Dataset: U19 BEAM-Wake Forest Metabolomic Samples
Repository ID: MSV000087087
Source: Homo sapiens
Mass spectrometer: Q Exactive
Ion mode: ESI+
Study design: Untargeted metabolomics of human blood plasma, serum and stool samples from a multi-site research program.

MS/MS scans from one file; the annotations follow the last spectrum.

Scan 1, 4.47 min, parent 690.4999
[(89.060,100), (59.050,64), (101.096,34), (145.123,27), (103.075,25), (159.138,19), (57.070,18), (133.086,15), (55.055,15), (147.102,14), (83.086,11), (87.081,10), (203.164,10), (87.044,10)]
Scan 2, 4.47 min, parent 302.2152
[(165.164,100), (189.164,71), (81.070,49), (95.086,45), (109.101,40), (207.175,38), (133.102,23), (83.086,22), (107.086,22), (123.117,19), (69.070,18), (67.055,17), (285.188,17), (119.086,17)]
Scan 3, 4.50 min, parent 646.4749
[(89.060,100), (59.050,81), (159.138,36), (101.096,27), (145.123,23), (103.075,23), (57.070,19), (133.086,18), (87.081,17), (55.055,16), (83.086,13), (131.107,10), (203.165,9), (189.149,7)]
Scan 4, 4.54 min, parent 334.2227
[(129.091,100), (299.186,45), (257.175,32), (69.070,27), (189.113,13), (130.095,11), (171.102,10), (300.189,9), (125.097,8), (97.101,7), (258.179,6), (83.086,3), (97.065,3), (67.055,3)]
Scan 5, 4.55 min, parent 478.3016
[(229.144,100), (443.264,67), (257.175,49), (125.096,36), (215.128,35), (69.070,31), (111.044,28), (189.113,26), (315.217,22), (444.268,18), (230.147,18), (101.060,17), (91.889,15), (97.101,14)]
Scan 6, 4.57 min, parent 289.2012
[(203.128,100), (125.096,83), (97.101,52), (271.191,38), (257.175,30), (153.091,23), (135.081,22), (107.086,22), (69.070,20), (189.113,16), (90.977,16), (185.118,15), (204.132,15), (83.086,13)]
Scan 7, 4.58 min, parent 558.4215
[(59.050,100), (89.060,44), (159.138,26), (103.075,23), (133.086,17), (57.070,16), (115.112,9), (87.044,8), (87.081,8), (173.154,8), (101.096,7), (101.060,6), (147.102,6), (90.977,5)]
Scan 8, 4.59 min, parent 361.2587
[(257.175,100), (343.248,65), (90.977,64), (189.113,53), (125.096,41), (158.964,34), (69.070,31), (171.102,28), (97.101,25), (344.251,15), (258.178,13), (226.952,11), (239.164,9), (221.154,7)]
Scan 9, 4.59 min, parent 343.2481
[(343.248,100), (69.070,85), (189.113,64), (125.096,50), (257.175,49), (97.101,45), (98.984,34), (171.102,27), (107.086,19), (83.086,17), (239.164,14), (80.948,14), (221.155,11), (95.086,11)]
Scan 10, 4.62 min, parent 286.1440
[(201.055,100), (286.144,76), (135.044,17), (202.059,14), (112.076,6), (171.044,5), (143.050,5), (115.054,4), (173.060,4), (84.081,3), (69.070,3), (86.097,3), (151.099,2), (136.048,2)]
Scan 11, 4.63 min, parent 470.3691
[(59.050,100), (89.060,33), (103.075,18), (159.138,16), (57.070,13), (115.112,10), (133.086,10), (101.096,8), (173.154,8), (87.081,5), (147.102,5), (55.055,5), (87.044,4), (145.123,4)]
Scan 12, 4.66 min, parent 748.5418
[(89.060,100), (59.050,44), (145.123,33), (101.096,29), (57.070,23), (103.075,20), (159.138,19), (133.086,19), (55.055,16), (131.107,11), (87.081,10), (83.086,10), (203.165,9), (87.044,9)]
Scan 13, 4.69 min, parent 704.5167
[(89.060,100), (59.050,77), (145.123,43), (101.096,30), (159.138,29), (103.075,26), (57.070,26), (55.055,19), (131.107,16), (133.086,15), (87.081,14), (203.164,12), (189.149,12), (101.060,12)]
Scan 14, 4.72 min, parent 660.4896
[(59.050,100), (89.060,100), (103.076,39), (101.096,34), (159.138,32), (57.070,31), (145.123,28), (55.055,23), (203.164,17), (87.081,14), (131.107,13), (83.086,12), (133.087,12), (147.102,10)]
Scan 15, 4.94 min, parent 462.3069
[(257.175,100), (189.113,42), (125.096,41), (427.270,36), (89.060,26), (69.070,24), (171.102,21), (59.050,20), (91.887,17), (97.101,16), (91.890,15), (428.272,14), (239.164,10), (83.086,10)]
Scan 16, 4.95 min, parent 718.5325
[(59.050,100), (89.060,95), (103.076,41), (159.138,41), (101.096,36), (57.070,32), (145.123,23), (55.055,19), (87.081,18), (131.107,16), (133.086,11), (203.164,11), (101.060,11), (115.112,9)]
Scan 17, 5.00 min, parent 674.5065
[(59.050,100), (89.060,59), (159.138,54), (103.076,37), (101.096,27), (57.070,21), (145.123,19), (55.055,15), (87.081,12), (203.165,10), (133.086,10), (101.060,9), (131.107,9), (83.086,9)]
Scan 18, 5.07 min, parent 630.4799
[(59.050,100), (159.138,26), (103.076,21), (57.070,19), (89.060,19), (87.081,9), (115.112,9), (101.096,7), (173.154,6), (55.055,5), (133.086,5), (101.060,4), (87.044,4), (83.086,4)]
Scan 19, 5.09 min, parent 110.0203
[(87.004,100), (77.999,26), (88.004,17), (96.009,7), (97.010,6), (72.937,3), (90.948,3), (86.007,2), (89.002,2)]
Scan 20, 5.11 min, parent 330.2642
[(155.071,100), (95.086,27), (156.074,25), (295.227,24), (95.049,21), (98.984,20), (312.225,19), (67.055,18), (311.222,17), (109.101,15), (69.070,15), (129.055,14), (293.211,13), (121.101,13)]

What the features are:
1 (690.4999): Likely formula C33H68O13 ([M+NH4]+, ion C33H72NO13+). Class: Organooxygen compounds.
Peak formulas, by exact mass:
203.164: C11H23O3+
159.138: C9H19O2+
147.102: C7H15O3+
145.123: C8H17O2+
133.086: C6H13O3+
103.075: C5H11O2+
101.096: C6H13O+
89.060: C4H9O2+
87.081: C5H11O+
87.044: C4H7O2+
83.086: C6H11+
59.050: C3H7O+
57.070: C4H9+
55.055: C4H7+
2 (302.2152): Best ion formula, uncertain: C16H32NO2S+.
Peak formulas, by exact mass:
285.188: C16H29O2S+
207.175: C14H23O+
189.164: C14H21+
165.164: C12H21+
133.102: C10H13+
123.117: C9H15+
119.086: C9H11+
109.101: C8H13+
107.086: C8H11+
95.086: C7H11+
83.086: C6H11+
81.070: C6H9+
69.070: C5H9+
67.055: C5H7+
3 (646.4749): Likely formula C31H64O12 ([M+NH4]+, ion C31H68NO12+).
Peak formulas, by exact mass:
203.165: C11H23O3+
189.149: C10H21O3+
159.138: C9H19O2+
145.123: C8H17O2+
133.086: C6H13O3+
131.107: C7H15O2+
103.075: C5H11O2+
101.096: C6H13O+
89.060: C4H9O2+
87.081: C5H11O+
83.086: C6H11+
59.050: C3H7O+
57.070: C4H9+
55.055: C4H7+
4 (334.2227): Likely formula C16H28O6 ([M+NH4]+, ion C16H32NO6+). Class: Fatty Acyls.
Peak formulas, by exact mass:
299.186: C16H27O5+
257.175: C14H25O4+
189.113: C9H17O4+
171.102: C9H15O3+
129.091: C7H13O2+
125.097: C8H13O+
97.101: C7H13+
69.070: C5H9+
Structure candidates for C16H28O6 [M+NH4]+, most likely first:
20% CC(=O)OCC(C)(C)COC(=O)CCCCCCCC(=O)O (in silico)
80% other
5 (478.3016): Likely formula C23H40O9 ([M+NH4]+, ion C23H44NO9+).
Peak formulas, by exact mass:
443.264: C23H39O8+
315.217: C17H31O5+
257.175: C14H25O4+
229.144: C12H21O4+
215.128: C11H19O4+
189.113: C9H17O4+
125.096: C8H13O+
111.044: C6H7O2+
101.060: C5H9O2+
97.101: C7H13+
69.070: C5H9+
6 (289.2012): Likely formula C15H28O5 ([M+H]+, ion C15H29O5+).
Peak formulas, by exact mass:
271.191: C15H27O4+
257.175: C14H25O4+
203.128: C10H19O4+
189.113: C9H17O4+
185.118: C10H17O3+
153.091: C9H13O2+
135.081: C9H11O+
125.096: C8H13O+
107.086: C8H11+
97.101: C7H13+
83.086: C6H11+
69.070: C5H9+
Structure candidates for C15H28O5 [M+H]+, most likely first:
11% COC(=O)CCCCCCCC(=O)OCC(C)(C)CO (in silico)
89% other
7 (558.4215): Likely formula C27H56O10 ([M+NH4]+, ion C27H60NO10+). Class: Organooxygen compounds.
Peak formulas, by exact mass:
173.154: C10H21O2+
159.138: C9H19O2+
147.102: C7H15O3+
133.086: C6H13O3+
115.112: C7H15O+
103.075: C5H11O2+
101.096: C6H13O+
101.060: C5H9O2+
89.060: C4H9O2+
87.081: C5H11O+
87.044: C4H7O2+
59.050: C3H7O+
57.070: C4H9+
8 (361.2587): Likely formula C19H36O6 ([M+H]+, ion C19H37O6+). Class: Fatty Acyls.
Peak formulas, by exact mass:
343.248: C19H35O5+
257.175: C14H25O4+
189.113: C9H17O4+
171.102: C9H15O3+
125.096: C8H13O+
97.101: C7H13+
69.070: C5H9+
Structure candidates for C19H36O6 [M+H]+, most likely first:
7% CC(C)(CO)COC(=O)CCCCCCCC(=O)OCC(C)(C)CO (in silico)
6% bis(5-hydroxypentyl) nonanedioate, O=C(CCCCCCCC(=O)OCCCCCO)OCCCCCO
87% other
9 (343.2481): Ion formula C19H35O5+; adduct and structure open.
Peak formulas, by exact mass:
343.248: C19H35O5+ precursor
257.175: C14H25O4+
239.164: C14H23O3+
189.113: C9H17O4+
171.102: C9H15O3+
125.096: C8H13O+
107.086: C8H11+
97.101: C7H13+
95.086: C7H11+
83.086: C6H11+
69.070: C5H9+
10 (286.1440): [M+H]+ of Piperine (C17H19NO3); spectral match. O=C(C=CC=Cc1ccc2c(c1)OCO2)N1CCCCC1.
Peak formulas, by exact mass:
286.144: C17H20NO3+ precursor
201.055: C12H9O3+
173.060: C11H9O2+
171.044: C11H7O2+
143.050: C10H7O+
135.044: C8H7O2+
115.054: C9H7+
112.076: C6H10NO+
86.097: C5H12N+
84.081: C5H10N+ tetrahydropyridinium (piperidine type)
11 (470.3691): Likely formula C23H48O8 ([M+NH4]+, ion C23H52NO8+).
Peak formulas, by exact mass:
173.154: C10H21O2+
159.138: C9H19O2+
147.102: C7H15O3+
133.086: C6H13O3+
115.112: C7H15O+
103.075: C5H11O2+
101.096: C6H13O+
89.060: C4H9O2+
87.081: C5H11O+
87.044: C4H7O2+
59.050: C3H7O+
57.070: C4H9+
55.055: C4H7+
Structure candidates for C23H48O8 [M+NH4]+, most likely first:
8% CCCCOCCCOCCOCCOCCOCCOCCOCCOCCCC (in silico)
4% CCCCCOCCOCCOCCOCCOCCOCCOCCOCCCC
88% other
12 (748.5418): Likely formula C36H74O14 ([M+NH4]+, ion C36H78NO14+). Class: Organooxygen compounds.
Peak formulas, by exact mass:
203.165: C11H23O3+
159.138: C9H19O2+
145.123: C8H17O2+
133.086: C6H13O3+
131.107: C7H15O2+
103.075: C5H11O2+
101.096: C6H13O+
89.060: C4H9O2+
87.081: C5H11O+
87.044: C4H7O2+
83.086: C6H11+
59.050: C3H7O+
57.070: C4H9+
55.055: C4H7+
13 (704.5167): Likely formula C34H70O13 ([M+NH4]+, ion C34H74NO13+). Class: Organooxygen compounds.
Peak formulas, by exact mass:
203.164: C11H23O3+
189.149: C10H21O3+
159.138: C9H19O2+
145.123: C8H17O2+
133.086: C6H13O3+
131.107: C7H15O2+
103.075: C5H11O2+
101.096: C6H13O+
101.060: C5H9O2+
89.060: C4H9O2+
87.081: C5H11O+
59.050: C3H7O+
57.070: C4H9+
55.055: C4H7+
14 (660.4896): Likely formula C32H66O12 ([M+NH4]+, ion C32H70NO12+). Class: Organooxygen compounds.
Peak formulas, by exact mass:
203.164: C11H23O3+
159.138: C9H19O2+
147.102: C7H15O3+
145.123: C8H17O2+
133.087: C6H13O3+
131.107: C7H15O2+
103.076: C5H11O2+
101.096: C6H13O+
89.060: C4H9O2+
87.081: C5H11O+
83.086: C6H11+
59.050: C3H7O+
57.070: C4H9+
55.055: C4H7+
15 (462.3069): Likely formula C23H40O8 ([M+NH4]+, ion C23H44NO8+).
Peak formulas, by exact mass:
427.270: C23H39O7+
257.175: C14H25O4+
239.164: C14H23O3+
189.113: C9H17O4+
171.102: C9H15O3+
125.096: C8H13O+
97.101: C7H13+
89.060: C4H9O2+
83.086: C6H11+
69.070: C5H9+
59.050: C3H7O+
Structure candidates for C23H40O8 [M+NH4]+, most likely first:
15% CC(C)(COC(=O)CCCCCCCC(=O)O)COC(=O)CCCCCCCC(=O)O (in silico)
85% other
16 (718.5325): Likely formula C35H72O13 ([M+NH4]+, ion C35H76NO13+). Class: Organooxygen compounds.
Peak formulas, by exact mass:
203.164: C11H23O3+
159.138: C9H19O2+
145.123: C8H17O2+
133.086: C6H13O3+
131.107: C7H15O2+
115.112: C7H15O+
103.076: C5H11O2+
101.096: C6H13O+
101.060: C5H9O2+
89.060: C4H9O2+
87.081: C5H11O+
59.050: C3H7O+
57.070: C4H9+
55.055: C4H7+
17 (674.5065): Likely formula C33H68O12 ([M+NH4]+, ion C33H72NO12+). Class: Organooxygen compounds.
Peak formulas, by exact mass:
203.165: C11H23O3+
159.138: C9H19O2+
145.123: C8H17O2+
133.086: C6H13O3+
131.107: C7H15O2+
103.076: C5H11O2+
101.096: C6H13O+
101.060: C5H9O2+
89.060: C4H9O2+
87.081: C5H11O+
83.086: C6H11+
59.050: C3H7O+
57.070: C4H9+
55.055: C4H7+
18 (630.4799): Likely formula C31H64O11 ([M+NH4]+, ion C31H68NO11+). Class: Organooxygen compounds.
Peak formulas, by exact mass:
173.154: C10H21O2+
159.138: C9H19O2+
133.086: C6H13O3+
115.112: C7H15O+
103.076: C5H11O2+
101.096: C6H13O+
101.060: C5H9O2+
89.060: C4H9O2+
87.081: C5H11O+
87.044: C4H7O2+
83.086: C6H11+
59.050: C3H7O+
57.070: C4H9+
55.055: C4H7+
19 (110.0203): No confident match or formula.
20 (330.2642): Likely formula C18H32O4 ([M+NH4]+, ion C18H36NO4+).
Peak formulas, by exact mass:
295.227: C18H31O3+
155.071: C8H11O3+
129.055: C6H9O3+
121.101: C9H13+
109.101: C8H13+
95.086: C7H11+
95.049: C6H7O+
69.070: C5H9+
67.055: C5H7+
